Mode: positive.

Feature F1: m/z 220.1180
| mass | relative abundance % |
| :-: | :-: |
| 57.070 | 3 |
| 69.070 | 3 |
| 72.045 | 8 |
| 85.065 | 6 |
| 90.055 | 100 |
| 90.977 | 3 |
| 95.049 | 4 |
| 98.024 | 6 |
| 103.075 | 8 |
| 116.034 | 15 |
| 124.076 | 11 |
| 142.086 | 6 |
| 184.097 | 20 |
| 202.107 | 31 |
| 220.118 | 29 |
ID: Assigned ions: 202.107 C9H16NO4+, 184.097 C9H14NO3+, 116.034 C4H6NO3+, 90.055 C3H8NO2+. Neutral formula C9H17NO5 ([M+H]+); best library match pantothenic acid, SMILES CC(C)(CO)C(O)C(=O)NCCC(=O)O. RT 1.0 min.

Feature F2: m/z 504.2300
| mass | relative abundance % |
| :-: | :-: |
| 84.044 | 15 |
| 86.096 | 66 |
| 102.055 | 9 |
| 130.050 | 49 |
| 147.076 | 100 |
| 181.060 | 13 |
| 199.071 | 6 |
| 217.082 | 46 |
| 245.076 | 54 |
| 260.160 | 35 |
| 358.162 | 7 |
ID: Fragments: 260.160 C11H22N3O4+, 245.076 C9H13N2O6+, 217.082 C8H13N2O5+, 147.076 C5H11N2O3+, 130.050 C5H8NO3+, 86.096 C5H12N+. C20H34N5O10+; most likely C20H33N5O10 as [M+H]+. No structure assigned. Confidence 1.00. RT 1.1 min.
Candidates for C20H33N5O10 [M+H]+, with the chance of each: CC(C)CC(NC(=O)C(CCC(=O)O)NC(=O)C(N)CC(=O)O)C(=O)NC(CCC(N)=O)C(=O)O (in silico) (0.11); CCC(C)C(NC(=O)C(CCC(=O)O)NC(=O)C(N)CC(=O)O)C(=O)NC(CCC(N)=O)C(=O)O (in silico) (0.03); something else (0.86)

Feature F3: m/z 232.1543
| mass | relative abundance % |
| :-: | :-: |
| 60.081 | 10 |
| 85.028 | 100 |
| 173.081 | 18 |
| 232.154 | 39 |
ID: Fragments: 173.081 C8H13O4+, 85.028 C4H5O2+, 60.081 C3H10N+. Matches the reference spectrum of CAR 4:0: C11H22NO4, ion [M]+. RT 1.1 min.

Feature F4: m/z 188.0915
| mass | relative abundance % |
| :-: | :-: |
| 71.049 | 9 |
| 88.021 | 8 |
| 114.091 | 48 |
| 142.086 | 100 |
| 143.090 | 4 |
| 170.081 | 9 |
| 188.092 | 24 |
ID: Fragment formulas: 142.086 C7H12NO2+, 114.091 C6H12NO+. C8H14NO4+; most likely C8H13NO4 as [M+H]+. No structure assigned. Confidence 0.85. RT 1.3 min.

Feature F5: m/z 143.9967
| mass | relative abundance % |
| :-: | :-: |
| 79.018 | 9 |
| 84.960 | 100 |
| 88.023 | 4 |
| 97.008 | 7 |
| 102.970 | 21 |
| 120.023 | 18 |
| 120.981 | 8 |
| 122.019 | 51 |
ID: Not annotated. RT 1.6 min.

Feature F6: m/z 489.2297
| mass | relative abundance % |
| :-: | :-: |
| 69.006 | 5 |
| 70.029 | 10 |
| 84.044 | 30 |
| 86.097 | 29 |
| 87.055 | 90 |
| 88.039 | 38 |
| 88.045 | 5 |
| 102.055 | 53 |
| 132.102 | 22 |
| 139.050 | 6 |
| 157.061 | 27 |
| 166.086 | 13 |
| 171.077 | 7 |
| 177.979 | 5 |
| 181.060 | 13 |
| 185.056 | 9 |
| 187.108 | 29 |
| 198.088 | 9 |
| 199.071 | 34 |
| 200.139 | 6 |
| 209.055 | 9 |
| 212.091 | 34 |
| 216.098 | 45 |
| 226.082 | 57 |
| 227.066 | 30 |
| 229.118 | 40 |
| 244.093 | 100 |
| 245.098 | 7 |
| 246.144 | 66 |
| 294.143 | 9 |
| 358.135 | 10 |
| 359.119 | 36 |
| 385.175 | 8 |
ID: Fragment formulas: 246.144 C10H20N3O4+, 244.093 C9H14N3O5+, 226.082 C9H12N3O4+, 216.098 C8H14N3O4+, 102.055 C4H8NO2+, 87.055 C3H7N2O+. C19H33N6O9+; most likely C19H32N6O9 as [M+H]+. No structure assigned. Confidence 0.98. RT 1.7 min.
Candidates for C19H32N6O9 [M+H]+, with the chance of each: CCC(C)C(NC(=O)C(CC(N)=O)NC(=O)C(CCC(=O)O)NC(=O)C(N)CC(N)=O)C(=O)O (0.10); CC(C)CC(NC(=O)C(CC(N)=O)NC(=O)C(CCC(=O)O)NC(=O)C(N)CC(N)=O)C(=O)O (in silico) (0.08); something else (0.82)

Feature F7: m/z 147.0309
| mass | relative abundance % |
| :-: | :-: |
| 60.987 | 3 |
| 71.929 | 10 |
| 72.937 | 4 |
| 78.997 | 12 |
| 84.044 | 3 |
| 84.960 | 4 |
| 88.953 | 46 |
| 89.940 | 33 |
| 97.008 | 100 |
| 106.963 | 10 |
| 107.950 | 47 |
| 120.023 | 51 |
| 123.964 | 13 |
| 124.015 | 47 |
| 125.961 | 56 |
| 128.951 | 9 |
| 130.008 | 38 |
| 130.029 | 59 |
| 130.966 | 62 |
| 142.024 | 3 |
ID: Unassigned. RT 1.9 min.

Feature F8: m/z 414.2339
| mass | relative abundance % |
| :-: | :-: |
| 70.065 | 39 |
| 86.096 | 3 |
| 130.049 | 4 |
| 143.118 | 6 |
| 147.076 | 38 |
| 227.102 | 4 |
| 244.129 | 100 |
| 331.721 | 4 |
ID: Assigned ions: 244.129 C10H18N3O4+, 147.076 C5H11N2O3+, 143.118 C7H15N2O+, 70.065 C4H8N+. C18H32N5O6+; most likely C18H31N5O6 as [M+H]+. No structure assigned. Confidence 0.99. RT 2.4 min.
Candidates for C18H31N5O6 [M+H]+, with the chance of each: CC(C)CC(NC(=O)CN)C(=O)N1CCCC1C(=O)NC(CCC(N)=O)C(=O)O (in silico) (0.06); CCC(C)C(NC(=O)CN)C(=O)N1CCCC1C(=O)NC(CCC(N)=O)C(=O)O (in silico) (0.05); something else (0.89)

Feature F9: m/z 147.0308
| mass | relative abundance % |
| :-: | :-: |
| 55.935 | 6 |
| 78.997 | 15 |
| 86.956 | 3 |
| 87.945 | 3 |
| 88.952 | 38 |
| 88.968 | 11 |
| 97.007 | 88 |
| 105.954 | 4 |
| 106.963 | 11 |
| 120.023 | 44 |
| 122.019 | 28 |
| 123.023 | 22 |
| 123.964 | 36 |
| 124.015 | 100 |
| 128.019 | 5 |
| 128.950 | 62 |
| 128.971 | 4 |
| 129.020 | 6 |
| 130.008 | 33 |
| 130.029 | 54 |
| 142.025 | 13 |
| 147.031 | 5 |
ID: Unknown. RT 2.7 min.

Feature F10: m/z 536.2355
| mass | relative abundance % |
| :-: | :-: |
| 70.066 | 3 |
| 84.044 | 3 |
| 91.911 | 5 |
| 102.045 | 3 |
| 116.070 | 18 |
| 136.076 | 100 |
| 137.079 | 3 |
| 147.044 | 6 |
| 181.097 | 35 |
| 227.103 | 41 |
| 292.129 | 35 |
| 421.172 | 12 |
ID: Fragments: 421.172 C19H25N4O7+, 292.129 C14H18N3O4+, 227.103 C10H15N2O4+, 181.097 C9H13N2O2+, 136.076 C8H10NO+, 116.070 C5H10NO2+. C24H34N5O9+; most likely C24H33N5O9 as [M+H]+. No structure assigned. Confidence 0.96. RT 3.0 min.
Candidates for C24H33N5O9 [M+H]+, with the chance of each: NC(=O)CCC(NC(=O)C(N)Cc1ccc(O)cc1)C(=O)NC(CCC(=O)O)C(=O)N1CCCC1C(=O)O (in silico) (0.23); something else (0.77)

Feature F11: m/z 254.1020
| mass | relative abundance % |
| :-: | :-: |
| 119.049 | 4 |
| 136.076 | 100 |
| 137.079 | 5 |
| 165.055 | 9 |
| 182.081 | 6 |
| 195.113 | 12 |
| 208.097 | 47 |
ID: Ion formula probably C12H16NO5+. This ion alone may not settle the call. Confidence 0.76. RT 3.2 min.

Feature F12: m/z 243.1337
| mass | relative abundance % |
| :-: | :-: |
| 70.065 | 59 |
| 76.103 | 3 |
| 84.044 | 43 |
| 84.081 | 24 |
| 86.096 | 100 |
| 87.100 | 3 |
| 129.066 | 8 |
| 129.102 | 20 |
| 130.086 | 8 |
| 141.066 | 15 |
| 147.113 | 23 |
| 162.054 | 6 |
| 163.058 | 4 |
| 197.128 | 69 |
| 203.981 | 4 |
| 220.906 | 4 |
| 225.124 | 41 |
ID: Assigned ions: 197.128 C10H17N2O2+, 86.096 C5H12N+, 70.065 C4H8N+. C11H19N2O4+; most likely C11H18N2O4 as [M+H]+. No structure assigned. Confidence 0.95. RT 3.4 min.
Candidates for C11H18N2O4 [M+H]+, with the chance of each: CC(C)CC1NC(=O)C(CCC(=O)O)NC1=O (0.18); something else (0.82)

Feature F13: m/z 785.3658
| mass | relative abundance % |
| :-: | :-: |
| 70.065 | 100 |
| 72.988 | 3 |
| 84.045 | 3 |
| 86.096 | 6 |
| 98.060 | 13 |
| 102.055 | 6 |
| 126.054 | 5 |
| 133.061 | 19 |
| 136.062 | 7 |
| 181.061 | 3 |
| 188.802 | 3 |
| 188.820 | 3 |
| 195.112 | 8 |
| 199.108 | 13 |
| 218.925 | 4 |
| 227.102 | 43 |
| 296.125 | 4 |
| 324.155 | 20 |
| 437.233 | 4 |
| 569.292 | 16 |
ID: Peaks explained: 227.102 C10H15N2O4+, 70.065 C4H8N+. C33H53N8O14+; most likely C33H52N8O14 as [M+H]+. No structure assigned. Class: Polypeptides. Confidence 0.95. RT 3.5 min.
Candidates for C33H52N8O14 [M+H]+, with the chance of each: CC(C)CC(NC(=O)C(CCC(=O)O)NC(=O)C1CCCN1C(=O)C1CCCN1C(=O)C(CO)NC(=O)C(N)CCC(=O)O)C(=O)NC(CC(N)=O)C(=O)O (in silico) (0.10); CCC(C)C(NC(=O)C(CCC(=O)O)NC(=O)C1CCCN1C(=O)C1CCCN1C(=O)C(CO)NC(=O)C(N)CCC(=O)O)C(=O)NC(CC(N)=O)C(=O)O (in silico) (0.04); something else (0.86)

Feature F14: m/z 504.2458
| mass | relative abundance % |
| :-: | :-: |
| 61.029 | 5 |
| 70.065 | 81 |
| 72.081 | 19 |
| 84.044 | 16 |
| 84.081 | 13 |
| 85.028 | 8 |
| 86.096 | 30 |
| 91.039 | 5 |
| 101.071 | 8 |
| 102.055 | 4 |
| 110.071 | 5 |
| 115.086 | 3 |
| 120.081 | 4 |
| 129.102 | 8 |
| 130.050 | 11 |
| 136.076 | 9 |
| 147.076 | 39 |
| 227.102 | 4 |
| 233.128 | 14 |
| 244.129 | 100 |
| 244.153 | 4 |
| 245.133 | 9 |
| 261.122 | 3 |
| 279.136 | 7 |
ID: Peaks explained: 244.129 C10H18N3O4+, 70.065 C4H8N+. C24H34N5O7+; most likely C24H33N5O7 as [M+H]+. No structure assigned. Confidence 0.98. RT 3.7 min.
Candidates for C24H33N5O7 [M+H]+, with the chance of each: NC(=O)CCC(NC(=O)C1CCCN1C(=O)C(Cc1ccc(O)cc1)NC(=O)C1CCCN1)C(=O)O (in silico) (0.23); something else (0.77)

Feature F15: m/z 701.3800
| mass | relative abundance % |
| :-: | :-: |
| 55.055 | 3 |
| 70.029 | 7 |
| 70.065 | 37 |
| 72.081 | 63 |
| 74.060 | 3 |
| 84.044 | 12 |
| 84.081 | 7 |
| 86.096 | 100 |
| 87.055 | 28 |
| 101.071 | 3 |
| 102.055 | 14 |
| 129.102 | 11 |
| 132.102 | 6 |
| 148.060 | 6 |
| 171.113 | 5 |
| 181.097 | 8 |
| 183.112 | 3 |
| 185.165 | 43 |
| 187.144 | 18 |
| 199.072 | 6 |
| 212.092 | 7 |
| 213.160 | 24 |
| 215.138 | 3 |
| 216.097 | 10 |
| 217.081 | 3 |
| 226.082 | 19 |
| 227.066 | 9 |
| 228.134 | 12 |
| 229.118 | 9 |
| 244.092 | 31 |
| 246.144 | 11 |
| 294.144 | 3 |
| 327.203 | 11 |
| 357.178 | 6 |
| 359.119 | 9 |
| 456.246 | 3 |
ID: Main product ions: 185.165 C10H21N2O+, 86.096 C5H12N+, 72.081 C4H10N+, 70.065 C4H8N+. C30H53N8O11+; most likely C30H52N8O11 as [M+H]+. No structure assigned. Class: Carboxylic acids and derivatives. Confidence 0.98. RT 3.9 min.

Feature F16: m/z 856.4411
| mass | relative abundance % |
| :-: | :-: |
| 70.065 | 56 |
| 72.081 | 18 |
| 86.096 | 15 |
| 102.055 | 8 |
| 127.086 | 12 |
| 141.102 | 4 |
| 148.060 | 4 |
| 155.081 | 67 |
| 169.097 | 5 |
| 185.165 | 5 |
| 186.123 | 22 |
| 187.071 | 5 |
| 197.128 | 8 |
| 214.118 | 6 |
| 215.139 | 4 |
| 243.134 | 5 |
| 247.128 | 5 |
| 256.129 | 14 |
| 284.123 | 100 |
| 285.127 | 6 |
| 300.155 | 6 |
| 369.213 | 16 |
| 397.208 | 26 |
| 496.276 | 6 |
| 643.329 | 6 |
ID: Fragment formulas: 284.123 C12H18N3O5+, 186.123 C8H16N3O2+, 155.081 C7H11N2O2+, 70.065 C4H8N+. C37H62N9O14+; most likely C37H61N9O14 as [M+H]+. No structure assigned. Confidence 0.98. RT 3.9 min.

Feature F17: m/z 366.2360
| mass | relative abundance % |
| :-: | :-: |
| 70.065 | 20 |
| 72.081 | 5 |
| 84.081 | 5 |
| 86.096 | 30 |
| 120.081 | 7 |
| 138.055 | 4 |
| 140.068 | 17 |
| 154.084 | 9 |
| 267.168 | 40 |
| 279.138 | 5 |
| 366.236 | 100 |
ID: C17H33N3NaO4+; most likely C17H33N3O4 as [M+Na]+. No structure assigned. Confidence 0.96. RT 3.9 min.

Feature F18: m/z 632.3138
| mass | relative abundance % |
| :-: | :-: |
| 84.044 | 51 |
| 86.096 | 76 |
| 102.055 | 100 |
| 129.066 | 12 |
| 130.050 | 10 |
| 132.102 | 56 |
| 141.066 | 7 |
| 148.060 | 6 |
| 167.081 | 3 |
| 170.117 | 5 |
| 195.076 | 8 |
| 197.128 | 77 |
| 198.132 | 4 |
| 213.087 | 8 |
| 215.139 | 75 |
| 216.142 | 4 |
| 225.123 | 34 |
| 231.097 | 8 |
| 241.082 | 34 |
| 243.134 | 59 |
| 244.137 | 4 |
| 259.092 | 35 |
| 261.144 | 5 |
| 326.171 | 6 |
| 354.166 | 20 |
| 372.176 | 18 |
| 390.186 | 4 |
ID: C27H46N5O12+; most likely C27H45N5O12 as [M+H]+. No structure assigned. Class: Carboxylic acids and derivatives. Confidence 0.99. RT 4.0 min.

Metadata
Source given for the study: food fermentation metagenome
MS platform: Q Exactive
Preparation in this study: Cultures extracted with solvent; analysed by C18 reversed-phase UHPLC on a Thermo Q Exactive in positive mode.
Method: C18 RP-UHPLC positive, Q Exactive
Study: cheese cultures - Jan 2018
Tags: cheese, bacteria, fungi, untargeted
